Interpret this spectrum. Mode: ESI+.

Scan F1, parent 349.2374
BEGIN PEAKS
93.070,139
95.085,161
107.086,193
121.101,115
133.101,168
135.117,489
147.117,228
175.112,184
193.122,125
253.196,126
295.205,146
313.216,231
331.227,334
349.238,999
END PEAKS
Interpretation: Likely formula C21H32O4 ([M+H]+, ion C21H33O4+). Class: Steroids and steroid derivatives. RT = 178 s.
Ranked candidates for C21H32O4 [M+H]+: Alfadolone, CC12CC(=O)C3C(CCC4CC(O)CCC43C)C1CCC2C(=O)CO: 0.30 | CC(=O)C1(O)CCC2C3CCC4CC(O)CCC4(C)C3C(=O)CC21C: 0.28 | CC(=O)C1CCC2C3CCC4CC(O)C(O)CC4(C)C3C(=O)CC12C: 0.08 | CC(=O)C1CCC2C3CC(=O)C4CC(O)C(O)CC4(C)C3CCC12C: 0.04 | none of these: 0.30
Assigned peaks: 349.238 C21H33O4+ precursor | 331.227 C21H31O3+ (loss of H2O) | 313.216 C21H29O2+ (loss of 2 H2O) | 295.205 C21H27O+ (loss of 3 H2O) | 253.196 C19H25+ (loss of C2H8O4) | 193.122 C12H17O2+ (loss of C9H16O2) | 175.112 C12H15O+ (loss of C9H18O3) | 107.086 C8H11+ | 95.085 C7H11+ | 93.070 C7H9+

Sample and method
Source given for the study: environmental samples
MS platform: Q Exactive
Method: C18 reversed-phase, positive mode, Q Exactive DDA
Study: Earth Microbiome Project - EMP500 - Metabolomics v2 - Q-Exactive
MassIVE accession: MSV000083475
